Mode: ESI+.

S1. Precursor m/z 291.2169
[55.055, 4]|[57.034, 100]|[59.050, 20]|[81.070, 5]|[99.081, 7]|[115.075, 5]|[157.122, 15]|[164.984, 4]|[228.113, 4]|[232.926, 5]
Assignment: Likely formula C15H30O5 ([M+H]+, ion C15H31O5+). (p = 0.97). RT = 3.7 min.
Possible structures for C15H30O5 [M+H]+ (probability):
C=CCOCC(C)OCC(C)OCC(C)OCC(C)O, p=30%
2-[2-[2-(2-prop-2-enoxypropoxy)propoxy]propoxy]propan-1-ol, C=CCOC(C)COC(C)COC(C)COC(C)CO, p=12%
other, p=58%
Peak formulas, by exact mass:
m/z 157.122 C9H17O2+
m/z 115.075 C6H11O2+
m/z 99.081 C6H11O+
m/z 81.070 C6H9+
m/z 59.050 C3H7O+
m/z 57.034 C3H5O+

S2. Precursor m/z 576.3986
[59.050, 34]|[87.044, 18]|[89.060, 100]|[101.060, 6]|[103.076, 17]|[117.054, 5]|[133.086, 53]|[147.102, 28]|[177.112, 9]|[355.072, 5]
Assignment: Likely formula C26H54O12 ([M+NH4]+, ion C26H58NO12+). (p = 0.98). RT = 3.0 min.
Possible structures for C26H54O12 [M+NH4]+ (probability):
COCCOCCOCCOCCOCCOCCOCCOCCOCCOCCOCCOC(C)C, p=21%
CCCOCCOCCOCCOCCOCCOCCOCCOCCOCCOCCOCCOC, p=9%
CCCOCCOCCOCCOCC(COCCOCCOCCOC)OCCOCCOCCOC, p=4%
other, p=66%
Peak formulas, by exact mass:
m/z 177.112 C8H17O4+
m/z 147.102 C7H15O3+
m/z 133.086 C6H13O3+
m/z 117.054 C5H9O3+
m/z 103.076 C5H11O2+
m/z 101.060 C5H9O2+
m/z 89.060 C4H9O2+
m/z 87.044 C4H7O2+
m/z 59.050 C3H7O+

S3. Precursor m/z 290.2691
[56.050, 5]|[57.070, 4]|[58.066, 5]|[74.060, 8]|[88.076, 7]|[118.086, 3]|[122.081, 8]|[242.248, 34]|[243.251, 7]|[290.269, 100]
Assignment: Likely formula C16H35NO3 ([M+H]+, ion C16H36NO3+). (p = 0.90). RT = 4.3 min.
Possible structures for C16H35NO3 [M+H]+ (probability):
N,N-bis(2-hydroxyethyl)dodecan-1-amine oxide, CCCCCCCCCCCC[N+]([O-])(CCO)CCO, p=49%
other, p=51%
Peak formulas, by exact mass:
m/z 290.269 precursor
m/z 242.248 C15H32NO+
m/z 122.081 C4H12NO3+
m/z 118.086 C5H12NO2+
m/z 88.076 C4H10NO+
m/z 74.060 C3H8NO+
m/z 58.066 C3H8N+
m/z 57.070 C4H9+
m/z 56.050 C3H6N+

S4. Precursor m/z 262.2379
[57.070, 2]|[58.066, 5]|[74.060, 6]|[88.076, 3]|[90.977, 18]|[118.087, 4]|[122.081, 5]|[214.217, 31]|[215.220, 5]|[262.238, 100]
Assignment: Ion formula C14H32NO3+; adduct and structure open. (p = 0.94). RT = 3.7 min.
Possible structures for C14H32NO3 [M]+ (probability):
CCCCCCCCCC[N+](O)(CCO)CCO (in silico), p=15%
other, p=85%
Peak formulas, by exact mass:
m/z 262.238 precursor
m/z 214.217 C13H28NO+
m/z 122.081 C4H12NO3+
m/z 118.087 C5H12NO2+
m/z 88.076 C4H10NO+
m/z 74.060 C3H8NO+
m/z 58.066 C3H8N+
m/z 57.070 C4H9+

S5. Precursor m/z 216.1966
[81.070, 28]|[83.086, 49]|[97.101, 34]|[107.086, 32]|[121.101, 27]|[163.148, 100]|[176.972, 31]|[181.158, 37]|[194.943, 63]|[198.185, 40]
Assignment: Ion formula C12H26NO2+; adduct and structure open. (p = 1.00). RT = 3.4 min.
Peak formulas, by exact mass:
m/z 198.185 C12H24NO+
m/z 181.158 C12H21O+
m/z 163.148 C12H19+
m/z 121.101 C9H13+
m/z 107.086 C8H11+
m/z 97.101 C7H13+
m/z 83.086 C6H11+
m/z 81.070 C6H9+

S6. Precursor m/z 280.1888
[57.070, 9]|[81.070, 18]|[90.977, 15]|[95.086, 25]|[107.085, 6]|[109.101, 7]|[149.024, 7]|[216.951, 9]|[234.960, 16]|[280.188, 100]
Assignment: Likely formula C14H27NO3 ([M+Na]+, ion C14H27NNaO3+). Another ion of the same compound would help confirm this. (p = 0.92). RT = 4.5 min.
Peak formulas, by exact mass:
m/z 280.188 precursor
m/z 109.101 C8H13+
m/z 107.085 C8H11+
m/z 95.086 C7H11+
m/z 81.070 C6H9+
m/z 57.070 C4H9+

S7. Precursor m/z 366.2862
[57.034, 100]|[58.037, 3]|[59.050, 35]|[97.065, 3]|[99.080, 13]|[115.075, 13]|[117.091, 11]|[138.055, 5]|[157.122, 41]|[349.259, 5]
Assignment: Likely formula C18H36O6 ([M+NH4]+, ion C18H40NO6+). (p = 0.99). RT = 4.1 min.
Possible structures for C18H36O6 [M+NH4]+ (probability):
C=CCOCC(C)OCC(C)OCC(C)OCC(C)OCC(C)O, p=38%
C=CCOC(C)COC(C)COC(C)COC(C)COC(C)CO, p=17%
CC1COC(C)COC(C)COC(C)COC(C)COC(C)CO1, p=16%
other, p=29%
Peak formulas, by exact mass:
m/z 349.259 C18H37O6+
m/z 157.122 C9H17O2+
m/z 117.091 C6H13O2+
m/z 115.075 C6H11O2+
m/z 99.080 C6H11O+
m/z 59.050 C3H7O+
m/z 57.034 C3H5O+

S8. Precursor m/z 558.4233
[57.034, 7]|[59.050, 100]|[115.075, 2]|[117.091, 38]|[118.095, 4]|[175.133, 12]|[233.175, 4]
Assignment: C27H56O10, seen as [M+NH4]+; assigned to PPG (9), CC(O)COC(C)COC(C)COC(C)COC(C)COC(C)COC(C)COC(C)COC(C)CO. (p = 0.97). RT = 4.2 min.
Possible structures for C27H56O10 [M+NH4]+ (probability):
PPG (9), CC(O)COC(C)COC(C)COC(C)COC(C)COC(C)COC(C)COC(C)COC(C)CO, p=97%
other, p=3%
Peak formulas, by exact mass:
m/z 233.175 C12H25O4+
m/z 175.133 C9H19O3+
m/z 117.091 C6H13O2+
m/z 59.050 C3H7O+
m/z 57.034 C3H5O+

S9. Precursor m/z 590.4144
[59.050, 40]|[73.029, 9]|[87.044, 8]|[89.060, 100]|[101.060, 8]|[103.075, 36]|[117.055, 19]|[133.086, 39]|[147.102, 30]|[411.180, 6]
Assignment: Likely formula C27H56O12 ([M+NH4]+, ion C27H60NO12+). (p = 0.95). RT = 3.2 min.
Peak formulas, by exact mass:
m/z 147.102 C7H15O3+
m/z 133.086 C6H13O3+
m/z 117.055 C5H9O3+
m/z 103.075 C5H11O2+
m/z 101.060 C5H9O2+
m/z 89.060 C4H9O2+
m/z 87.044 C4H7O2+
m/z 73.029 C3H5O2+
m/z 59.050 C3H7O+

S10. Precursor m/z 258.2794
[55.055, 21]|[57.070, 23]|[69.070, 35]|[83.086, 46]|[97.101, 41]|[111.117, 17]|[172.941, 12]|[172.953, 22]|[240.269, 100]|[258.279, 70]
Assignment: Likely formula C16H35NO ([M+H]+, ion C16H36NO+). (p = 0.95). RT = 4.6 min.
Possible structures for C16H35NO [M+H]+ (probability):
1-aminohexadecan-2-ol, CCCCCCCCCCCCCCC(O)CN, p=22%
CCCCCCCCCCCCC(O)CCCN (in silico), p=3%
other, p=75%
Peak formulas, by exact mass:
m/z 258.279 precursor
m/z 240.269 C16H34N+
m/z 111.117 C8H15+
m/z 97.101 C7H13+
m/z 83.086 C6H11+
m/z 69.070 C5H9+
m/z 57.070 C4H9+
m/z 55.055 C4H7+

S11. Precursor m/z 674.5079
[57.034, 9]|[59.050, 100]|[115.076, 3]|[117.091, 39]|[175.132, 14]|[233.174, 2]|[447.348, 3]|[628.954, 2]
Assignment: C33H68O12, seen as [M+NH4]+; assigned to PPG (11), CC(O)COC(C)COC(C)COC(C)COC(C)COC(C)COC(C)COC(C)COC(C)COC(C)COC(C)CO. (p = 0.94). RT = 4.7 min.
Possible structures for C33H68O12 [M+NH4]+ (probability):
PPG (11), CC(O)COC(C)COC(C)COC(C)COC(C)COC(C)COC(C)COC(C)COC(C)COC(C)COC(C)CO, p=94%
other, p=6%
Peak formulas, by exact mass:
m/z 175.132 C9H19O3+
m/z 117.091 C6H13O2+
m/z 59.050 C3H7O+
m/z 57.034 C3H5O+

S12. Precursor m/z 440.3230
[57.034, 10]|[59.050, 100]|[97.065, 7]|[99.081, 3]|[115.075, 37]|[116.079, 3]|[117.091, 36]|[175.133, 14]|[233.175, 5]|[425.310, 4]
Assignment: Likely formula C21H42O8 ([M+NH4]+, ion C21H46NO8+). Likely class: Organooxygen compounds. (p = 1.00). RT = 3.7 min.
Possible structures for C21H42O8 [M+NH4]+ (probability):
CC(O)COC(C)COC(C)COC(C)COC(C)COC(C)COCC1CO1 (in silico), p=10%
CC(=O)COC(C)COC(C)COC(C)COC(C)COC(C)COC(C)CO (in silico), p=3%
other, p=87%
Peak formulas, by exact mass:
m/z 233.175 C12H25O4+
m/z 175.133 C9H19O3+
m/z 117.091 C6H13O2+
m/z 115.075 C6H11O2+
m/z 97.065 C6H9O+
m/z 59.050 C3H7O+
m/z 57.034 C3H5O+

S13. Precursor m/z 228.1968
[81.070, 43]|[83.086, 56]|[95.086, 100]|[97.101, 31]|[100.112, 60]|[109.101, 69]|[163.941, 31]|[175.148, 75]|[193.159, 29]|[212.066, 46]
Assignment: Ion formula C13H26NO2+; adduct and structure open. (p = 1.00). RT = 4.0 min.
Peak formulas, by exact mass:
m/z 193.159 C13H21O+
m/z 175.148 C13H19+
m/z 109.101 C8H13+
m/z 100.112 C6H14N+
m/z 97.101 C7H13+
m/z 95.086 C7H11+
m/z 83.086 C6H11+
m/z 81.070 C6H9+

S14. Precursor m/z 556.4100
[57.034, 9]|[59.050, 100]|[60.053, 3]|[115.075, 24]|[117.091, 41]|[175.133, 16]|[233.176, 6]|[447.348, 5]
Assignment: Likely formula C27H54O10 ([M+NH4]+, ion C27H58NO10+). (p = 0.95). RT = 4.3 min.
Possible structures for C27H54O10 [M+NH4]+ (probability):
CC(O)COC(C)COC(C)COC(C)COC(C)COC(C)COC(C)COC(C)COCC1CO1 (in silico), p=11%
CC(CO)OCC(C)OCC(C)OCC(C)OCC(C)OCC(C)OCC(C)OCC(C)OCC1CO1 (in silico), p=3%
other, p=86%
Peak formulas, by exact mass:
m/z 233.176 C12H25O4+
m/z 175.133 C9H19O3+
m/z 117.091 C6H13O2+
m/z 115.075 C6H11O2+
m/z 59.050 C3H7O+
m/z 57.034 C3H5O+

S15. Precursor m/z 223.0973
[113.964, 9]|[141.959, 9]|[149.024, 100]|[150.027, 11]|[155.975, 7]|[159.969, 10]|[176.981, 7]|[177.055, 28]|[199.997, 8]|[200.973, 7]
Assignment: C12H14O4, seen as [M+H]+; assigned to Diethyl phthalate, CCOC(=O)c1ccccc1C(=O)OCC. (p = 0.90). RT = 4.3 min.
Possible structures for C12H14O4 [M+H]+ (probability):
Diethyl phthalate, CCOC(=O)c1ccccc1C(=O)OCC, p=90%
other, p=10%
Peak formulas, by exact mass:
m/z 177.055 C10H9O3+
m/z 149.024 C8H5O3+

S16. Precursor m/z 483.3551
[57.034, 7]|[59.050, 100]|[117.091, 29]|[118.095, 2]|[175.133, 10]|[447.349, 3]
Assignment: [M+H]+ of PPG (8) (C24H50O9); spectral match. CC(O)COC(C)COC(C)COC(C)COC(C)COC(C)COC(C)COC(C)CO. RT = 3.9 min.
Peak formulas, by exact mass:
m/z 175.133 C9H19O3+
m/z 117.091 C6H13O2+
m/z 59.050 C3H7O+
m/z 57.034 C3H5O+

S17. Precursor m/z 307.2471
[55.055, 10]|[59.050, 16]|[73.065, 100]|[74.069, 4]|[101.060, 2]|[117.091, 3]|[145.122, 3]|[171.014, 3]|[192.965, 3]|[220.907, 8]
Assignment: Ion formula C16H35O5+; adduct and structure open. (p = 0.92). RT = 3.1 min.
Possible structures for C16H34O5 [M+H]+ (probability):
4-[4-[4-(4-hydroxybutoxy)butoxy]butoxy]butan-1-ol, OCCCCOCCCCOCCCCOCCCCO, p=12%
other, p=88%
Peak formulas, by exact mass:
m/z 73.065 C4H9O+
m/z 59.050 C3H7O+
m/z 55.055 C4H7+

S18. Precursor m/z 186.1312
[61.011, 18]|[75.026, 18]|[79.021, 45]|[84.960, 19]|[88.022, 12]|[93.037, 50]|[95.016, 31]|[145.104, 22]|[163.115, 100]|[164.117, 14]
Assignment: No annotation. RT = 3.5 min

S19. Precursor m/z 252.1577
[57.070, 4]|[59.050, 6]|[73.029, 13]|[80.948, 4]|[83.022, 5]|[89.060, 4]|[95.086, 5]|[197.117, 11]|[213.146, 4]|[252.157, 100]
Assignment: Likely formula C12H23NO3 ([M+Na]+, ion C12H23NNaO3+). Another ion of the same compound would help confirm this. (p = 0.92). RT = 3.3 min.
Peak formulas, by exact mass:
m/z 252.157 precursor
m/z 213.146 C10H22NaO3+
m/z 95.086 C7H11+
m/z 73.029 C3H5O2+
m/z 59.050 C3H7O+
m/z 57.070 C4H9+

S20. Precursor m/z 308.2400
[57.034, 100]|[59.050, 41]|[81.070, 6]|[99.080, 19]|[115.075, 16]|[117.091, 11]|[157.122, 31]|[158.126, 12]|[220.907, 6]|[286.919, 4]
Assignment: Likely formula C15H30O5 ([M+NH4]+, ion C15H34NO5+). (p = 0.96). RT = 3.7 min.
Possible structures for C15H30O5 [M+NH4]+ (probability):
C=CCOCC(C)OCC(C)OCC(C)OCC(C)O, p=44%
2-[2-[2-(2-prop-2-enoxypropoxy)propoxy]propoxy]propan-1-ol, C=CCOC(C)COC(C)COC(C)COC(C)CO, p=9%
CC1COC(C)COC(C)COC(C)COC(C)CO1 (in silico), p=3%
other, p=44%
Peak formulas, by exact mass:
m/z 157.122 C9H17O2+
m/z 117.091 C6H13O2+
m/z 115.075 C6H11O2+
m/z 99.080 C6H11O+
m/z 81.070 C6H9+
m/z 59.050 C3H7O+
m/z 57.034 C3H5O+

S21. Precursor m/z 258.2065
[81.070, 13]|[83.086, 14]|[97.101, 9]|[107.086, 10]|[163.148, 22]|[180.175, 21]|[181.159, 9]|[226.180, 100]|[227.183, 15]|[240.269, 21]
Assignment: Likely formula C14H27NO3 ([M+H]+, ion C14H28NO3+). (p = 0.95). RT = 4.5 min.
Peak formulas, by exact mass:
m/z 226.180 C13H24NO2+
m/z 181.159 C12H21O+
m/z 180.175 C12H22N+
m/z 163.148 C12H19+
m/z 107.086 C8H11+
m/z 97.101 C7H13+
m/z 83.086 C6H11+
m/z 81.070 C6H9+

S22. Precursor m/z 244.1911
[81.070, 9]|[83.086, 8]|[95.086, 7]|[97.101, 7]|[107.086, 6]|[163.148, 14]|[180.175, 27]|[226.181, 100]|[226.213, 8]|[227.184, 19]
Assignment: Likely formula C13H25NO3 ([M+H]+, ion C13H26NO3+). (p = 0.97). RT = 3.7 min.
Possible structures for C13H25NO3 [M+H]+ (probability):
13-amino-13-oxotridecanoic acid, NC(=O)CCCCCCCCCCCC(=O)O (in silico), p=21%
other, p=79%
Peak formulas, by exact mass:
m/z 226.181 C13H24NO2+
m/z 180.175 C12H22N+
m/z 163.148 C12H19+
m/z 107.086 C8H11+
m/z 97.101 C7H13+
m/z 95.086 C7H11+
m/z 83.086 C6H11+
m/z 81.070 C6H9+

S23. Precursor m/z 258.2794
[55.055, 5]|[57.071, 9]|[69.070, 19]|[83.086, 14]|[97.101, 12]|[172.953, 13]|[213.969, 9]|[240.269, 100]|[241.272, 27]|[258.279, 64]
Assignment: Likely formula C16H35NO ([M+H]+, ion C16H36NO+). (p = 0.97). RT = 4.0 min.
Possible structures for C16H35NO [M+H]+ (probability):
1-aminohexadecan-2-ol, CCCCCCCCCCCCCCC(O)CN, p=22%
CCCCCCCCCCCCC(O)CCCN (in silico), p=3%
other, p=75%
Peak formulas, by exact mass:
m/z 258.279 precursor
m/z 240.269 C16H34N+
m/z 97.101 C7H13+
m/z 83.086 C6H11+
m/z 69.070 C5H9+
m/z 57.071 C4H9+
m/z 55.055 C4H7+

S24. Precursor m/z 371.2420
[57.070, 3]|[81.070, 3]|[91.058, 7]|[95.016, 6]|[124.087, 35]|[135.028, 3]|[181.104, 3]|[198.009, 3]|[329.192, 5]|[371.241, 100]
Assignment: Likely formula C18H36O6 ([M+Na]+, ion C18H36NaO6+). Another ion of the same compound would help confirm this. (p = 0.92). RT = 4.1 min.
Peak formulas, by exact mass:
m/z 371.241 precursor
m/z 329.192 C15H30NaO6+
m/z 135.028 C4H7O5+
m/z 81.070 C6H9+
m/z 57.070 C4H9+

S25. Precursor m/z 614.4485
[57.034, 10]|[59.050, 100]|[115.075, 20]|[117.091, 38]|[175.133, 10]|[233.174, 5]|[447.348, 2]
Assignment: Likely formula C30H60O11 ([M+NH4]+, ion C30H64NO11+). Likely class: Organooxygen compounds. (p = 0.95). RT = 4.7 min.
Possible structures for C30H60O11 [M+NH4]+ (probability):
CC(O)COC(C)COC(C)COC(C)COC(C)COC(C)COC(C)COC(C)COC(C)COCC1CO1 (in silico), p=16%
CC(CO)OCC(C)OCC(C)OCC(C)OCC(C)OCC(C)OCC(C)OCC(C)OCC(C)OCC1CO1 (in silico), p=6%
other, p=78%
Peak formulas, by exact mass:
m/z 233.174 C12H25O4+
m/z 175.133 C9H19O3+
m/z 117.091 C6H13O2+
m/z 115.075 C6H11O2+
m/z 59.050 C3H7O+
m/z 57.034 C3H5O+

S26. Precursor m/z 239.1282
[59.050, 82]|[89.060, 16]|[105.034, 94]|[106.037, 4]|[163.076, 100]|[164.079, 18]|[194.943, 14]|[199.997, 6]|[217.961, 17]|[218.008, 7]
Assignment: Likely formula C13H18O4 ([M+H]+, ion C13H19O4+). (p = 0.96). RT = 3.7 min.
Possible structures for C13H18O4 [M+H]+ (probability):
2-[2-(2-methoxyethoxy)ethoxy]-1-phenylethanone, COCCOCCOCC(=O)c1ccccc1, p=14%
1-(2-hydroxypropoxy)propan-2-yl benzoate, CC(O)COCC(C)OC(=O)c1ccccc1, p=9%
other, p=77%
Peak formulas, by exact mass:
m/z 163.076 C10H11O2+
m/z 105.034 C7H5O+
m/z 89.060 C4H9O2+
m/z 59.050 C3H7O+

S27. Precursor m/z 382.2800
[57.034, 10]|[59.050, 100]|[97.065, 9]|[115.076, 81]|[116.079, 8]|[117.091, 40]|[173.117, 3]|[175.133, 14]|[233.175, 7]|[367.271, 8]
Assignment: Likely formula C18H36O7 ([M+NH4]+, ion C18H40NO7+). (p = 0.98). RT = 3.3 min.
Peak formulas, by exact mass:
m/z 233.175 C12H25O4+
m/z 175.133 C9H19O3+
m/z 117.091 C6H13O2+
m/z 115.076 C6H11O2+
m/z 97.065 C6H9O+
m/z 59.050 C3H7O+
m/z 57.034 C3H5O+

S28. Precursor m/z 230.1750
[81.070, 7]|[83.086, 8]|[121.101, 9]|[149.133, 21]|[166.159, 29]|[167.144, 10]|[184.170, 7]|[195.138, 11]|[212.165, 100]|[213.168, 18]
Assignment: Likely formula C12H23NO3 ([M+H]+, ion C12H24NO3+). Likely class: Fatty Acyls. (p = 0.96). RT = 3.3 min.
Possible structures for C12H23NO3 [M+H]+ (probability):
12-amino-12-oxododecanoic acid, NC(=O)CCCCCCCCCCC(=O)O (in silico), p=21%
other, p=79%
Peak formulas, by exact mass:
m/z 212.165 C12H22NO2+
m/z 195.138 C12H19O2+
m/z 184.170 C11H22NO+
m/z 167.144 C11H19O+
m/z 166.159 C11H20N+
m/z 149.133 C11H17+
m/z 121.101 C9H13+
m/z 83.086 C6H11+
m/z 81.070 C6H9+

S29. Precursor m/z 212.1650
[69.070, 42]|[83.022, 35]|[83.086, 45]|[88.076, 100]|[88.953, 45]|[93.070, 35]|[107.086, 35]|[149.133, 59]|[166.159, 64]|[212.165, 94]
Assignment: Ion formula C12H22NO2+; adduct and structure open. (p = 1.00). RT = 3.3 min.
Peak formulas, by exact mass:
m/z 212.165 precursor
m/z 166.159 C11H20N+
m/z 149.133 C11H17+
m/z 107.086 C8H11+
m/z 93.070 C7H9+
m/z 88.076 C4H10NO+
m/z 83.086 C6H11+
m/z 69.070 C5H9+

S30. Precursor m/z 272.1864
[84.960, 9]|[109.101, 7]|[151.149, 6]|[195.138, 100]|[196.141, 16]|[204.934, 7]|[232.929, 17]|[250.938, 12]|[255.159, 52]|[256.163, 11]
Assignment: Likely formula C14H22O4 ([M+NH4]+, ion C14H26NO4+). (p = 0.95). RT = 4.1 min.
Peak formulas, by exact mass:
m/z 255.159 C14H23O4+
m/z 195.138 C12H19O2+
m/z 151.149 C11H19+
m/z 109.101 C8H13+

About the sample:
Mass spectrometer: Q Exactive
Sample: method: Q Exactive, Vanquish, DDA, positive mode; run type: blank
Dataset: cyclic peptide 94NPD2 - positive mode
Tags: gnps
